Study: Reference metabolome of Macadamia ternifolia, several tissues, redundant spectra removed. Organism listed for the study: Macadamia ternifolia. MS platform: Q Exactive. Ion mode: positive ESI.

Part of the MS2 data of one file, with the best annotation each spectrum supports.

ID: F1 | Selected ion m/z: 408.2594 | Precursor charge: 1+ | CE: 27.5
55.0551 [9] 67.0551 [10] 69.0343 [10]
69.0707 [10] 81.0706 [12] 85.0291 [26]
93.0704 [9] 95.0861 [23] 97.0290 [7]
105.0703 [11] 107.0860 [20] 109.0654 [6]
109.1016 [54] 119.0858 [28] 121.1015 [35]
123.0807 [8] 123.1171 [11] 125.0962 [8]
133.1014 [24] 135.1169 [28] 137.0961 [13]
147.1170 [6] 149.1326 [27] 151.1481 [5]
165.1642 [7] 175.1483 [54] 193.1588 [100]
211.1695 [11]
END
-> C19H38NO8+; most likely C19H34O8 as [M+NH4]+. No structure assigned. Estimated probability 0.96.
Fragment ions: 55.0551: C4H7+ | 67.0551: C5H7+ | 69.0343: C4H5O+ | 69.0707: C5H9+ | 81.0706: C6H9+ | 85.0291: C4H5O2+ | 93.0704: C7H9+ | 95.0861: C7H11+ | 97.0290: C5H5O2+ | 105.0703: C8H9+ | 107.0860: C8H11+ | 109.0654: C7H9O+ | 109.1016: C8H13+ | 119.0858: C9H11+ | 121.1015: C9H13+ | 123.0807: C8H11O+ | 123.1171: C9H15+ | 125.0962: C8H13O+ | 133.1014: C10H13+ | 135.1169: C10H15+ | 137.0961: C9H13O+ | 147.1170: C11H15+ | 149.1326: C11H17+ | 151.1481: C11H19+ | 165.1642: C12H21+ | 175.1483: C13H19+ | 193.1588: C13H21O+ | 211.1695: C13H23O2+

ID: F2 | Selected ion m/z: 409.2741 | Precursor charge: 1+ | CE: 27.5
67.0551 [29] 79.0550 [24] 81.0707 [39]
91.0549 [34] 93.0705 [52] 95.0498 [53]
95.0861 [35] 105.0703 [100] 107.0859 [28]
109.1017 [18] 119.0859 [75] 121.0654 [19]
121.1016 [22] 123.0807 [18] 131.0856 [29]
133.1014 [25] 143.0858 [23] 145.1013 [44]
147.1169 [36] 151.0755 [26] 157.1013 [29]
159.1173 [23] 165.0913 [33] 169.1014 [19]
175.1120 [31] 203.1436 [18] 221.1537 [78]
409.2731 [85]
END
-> The ion is C27H37O3+. Estimated probability 0.99.
Fragment ions: 67.0551: C5H7+ | 79.0550: C6H7+ | 81.0707: C6H9+ | 91.0549: C7H7+ | 93.0705: C7H9+ | 95.0498: C6H7O+ | 95.0861: C7H11+ | 105.0703: C8H9+ | 107.0859: C8H11+ | 109.1017: C8H13+ | 119.0859: C9H11+ | 121.0654: C8H9O+ | 121.1016: C9H13+ | 123.0807: C8H11O+ | 131.0856: C10H11+ | 133.1014: C10H13+ | 143.0858: C11H11+ | 145.1013: C11H13+ | 147.1169: C11H15+ | 151.0755: C9H11O2+ | 157.1013: C12H13+ | 159.1173: C12H15+ | 165.0913: C10H13O2+ | 169.1014: C13H13+ | 175.1120: C12H15O+ | 203.1436: C14H19O+ | 221.1537: C14H21O2+ | 409.2731: precursor

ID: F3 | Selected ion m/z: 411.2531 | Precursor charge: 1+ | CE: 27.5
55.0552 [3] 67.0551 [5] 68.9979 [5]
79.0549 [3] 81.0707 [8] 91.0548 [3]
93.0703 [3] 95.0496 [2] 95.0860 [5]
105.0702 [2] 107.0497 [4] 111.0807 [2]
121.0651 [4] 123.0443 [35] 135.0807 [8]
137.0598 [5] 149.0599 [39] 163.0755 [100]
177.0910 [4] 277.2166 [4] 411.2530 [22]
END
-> The ion is C26H35O4+. Estimated probability 1.00.
Fragment ions: 67.0551: C5H7+ | 68.9979: C3HO2+ | 81.0707: C6H9+ | 95.0860: C7H11+ | 121.0651: C8H9O+ | 123.0443: C7H7O2+ | 135.0807: C9H11O+ | 137.0598: C8H9O2+ | 149.0599: C9H9O2+ | 163.0755: C10H11O2+ | 277.2166: C18H29O2+ | 411.2530: precursor
Ranked candidates for C26H34O4 [M+H]+: Oc1cc(O)cc(CCC=CCC=CCCCCCCCc2cc(O)cc(O)c2)c1 (in silico), p=0.17 | something else, p=0.83

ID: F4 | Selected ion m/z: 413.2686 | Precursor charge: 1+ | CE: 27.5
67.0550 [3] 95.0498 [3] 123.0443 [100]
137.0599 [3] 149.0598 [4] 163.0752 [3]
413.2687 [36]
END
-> C26H37O4+; most likely C26H36O4 as [M+H]+. No structure assigned. Estimated probability 0.92.
Fragment ions: 123.0443: C7H7O2+ | 149.0598: C9H9O2+ | 413.2687: precursor
Ranked candidates for C26H36O4 [M+H]+: Oc1cc(O)cc(CCCC=CCCCCCCCCCc2cc(O)cc(O)c2)c1, p=0.30 | something else, p=0.70

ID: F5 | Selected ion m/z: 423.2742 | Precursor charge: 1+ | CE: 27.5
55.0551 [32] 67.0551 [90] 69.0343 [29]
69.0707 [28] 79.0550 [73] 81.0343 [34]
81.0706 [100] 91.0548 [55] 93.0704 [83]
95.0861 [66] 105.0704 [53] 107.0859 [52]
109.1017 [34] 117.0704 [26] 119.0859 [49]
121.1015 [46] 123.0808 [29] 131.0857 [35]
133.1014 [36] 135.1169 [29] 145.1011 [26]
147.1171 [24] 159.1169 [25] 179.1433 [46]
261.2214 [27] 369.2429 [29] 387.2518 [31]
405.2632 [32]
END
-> The ion is C24H39O6+. Estimated probability 0.99.
Fragment ions: 55.0551: C4H7+ | 67.0551: C5H7+ | 69.0343: C4H5O+ | 69.0707: C5H9+ | 79.0550: C6H7+ | 81.0343: C5H5O+ | 81.0706: C6H9+ | 91.0548: C7H7+ | 93.0704: C7H9+ | 95.0861: C7H11+ | 105.0704: C8H9+ | 107.0859: C8H11+ | 109.1017: C8H13+ | 117.0704: C9H9+ | 119.0859: C9H11+ | 121.1015: C9H13+ | 123.0808: C8H11O+ | 131.0857: C10H11+ | 133.1014: C10H13+ | 135.1169: C10H15+ | 145.1011: C11H13+ | 147.1171: C11H15+ | 159.1169: C12H15+ | 179.1433: C12H19O+ | 261.2214: C18H29O+ | 369.2429: C24H33O3+ | 405.2632: C24H37O5+

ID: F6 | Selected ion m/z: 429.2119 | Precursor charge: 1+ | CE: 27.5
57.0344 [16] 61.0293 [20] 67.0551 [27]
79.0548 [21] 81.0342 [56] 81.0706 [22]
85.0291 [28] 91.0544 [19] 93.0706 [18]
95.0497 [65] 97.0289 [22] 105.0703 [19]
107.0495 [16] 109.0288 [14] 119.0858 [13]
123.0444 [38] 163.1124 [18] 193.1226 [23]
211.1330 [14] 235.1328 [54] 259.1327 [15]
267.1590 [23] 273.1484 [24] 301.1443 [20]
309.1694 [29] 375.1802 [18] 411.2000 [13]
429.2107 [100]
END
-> Formula C21H32O9 ([M+H]+), rings plus double bonds: 6. No structure assigned.
Fragment ions: 57.0344: C3H5O+ | 61.0293: C2H5O2+ | 67.0551: C5H7+ | 79.0548: C6H7+ | 81.0342: C5H5O+ | 81.0706: C6H9+ | 85.0291: C4H5O2+ | 91.0544: C7H7+ | 93.0706: C7H9+ | 95.0497: C6H7O+ | 97.0289: C5H5O2+ | 105.0703: C8H9+ | 107.0495: C7H7O+ | 109.0288: C6H5O2+ | 119.0858: C9H11+ | 123.0444: C7H7O2+ | 163.1124: C11H15O+ | 193.1226: C12H17O2+ | 211.1330: C12H19O3+ | 235.1328: C14H19O3+ | 267.1590: C15H23O4+ | 301.1443: C18H21O4+ | 309.1694: C17H25O5+ | 375.1802: C21H27O6+ | 429.2107: precursor

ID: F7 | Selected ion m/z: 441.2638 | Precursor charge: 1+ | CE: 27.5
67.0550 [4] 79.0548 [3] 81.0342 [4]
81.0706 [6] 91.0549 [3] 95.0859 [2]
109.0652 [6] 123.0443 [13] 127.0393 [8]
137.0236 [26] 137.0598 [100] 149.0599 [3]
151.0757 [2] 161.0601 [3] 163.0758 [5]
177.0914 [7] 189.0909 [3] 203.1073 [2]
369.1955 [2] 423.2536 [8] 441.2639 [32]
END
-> The ion is C27H37O5+. Class: Organooxygen compounds. Estimated probability 1.00.
Fragment ions: 67.0550: C5H7+ | 81.0706: C6H9+ | 109.0652: C7H9O+ | 123.0443: C7H7O2+ | 127.0393: C6H7O3+ | 137.0236: C7H5O3+ | 137.0598: C8H9O2+ | 163.0758: C10H11O2+ | 177.0914: C11H13O2+ | 423.2536: C27H35O4+ | 441.2639: precursor

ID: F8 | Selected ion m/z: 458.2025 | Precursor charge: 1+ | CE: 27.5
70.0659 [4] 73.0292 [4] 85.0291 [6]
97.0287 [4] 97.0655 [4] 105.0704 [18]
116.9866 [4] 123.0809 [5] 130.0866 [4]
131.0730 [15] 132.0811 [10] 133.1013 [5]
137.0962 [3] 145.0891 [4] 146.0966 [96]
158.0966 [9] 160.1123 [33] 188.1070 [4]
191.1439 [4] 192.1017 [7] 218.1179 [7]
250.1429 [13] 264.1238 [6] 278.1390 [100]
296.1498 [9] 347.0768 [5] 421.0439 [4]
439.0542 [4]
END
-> C21H32NO10+; most likely C21H31NO10 as [M+H]+. No structure assigned. Estimated probability 0.97.
Fragment ions: 85.0291: C4H5O2+ | 97.0287: C5H5O2+ | 97.0655: C6H9O+ | 105.0704: C8H9+ | 123.0809: C8H11O+ | 131.0730: C9H9N+• | 132.0811: C9H10N+ | 133.1013: C10H13+ | 146.0966: C10H12N+ | 158.0966: C11H12N+ | 160.1123: C11H14N+ | 192.1017: C11H14NO2+ | 218.1179: C13H16NO2+ | 264.1238: C14H18NO4+ | 278.1390: C15H20NO4+ | 296.1498: C15H22NO5+
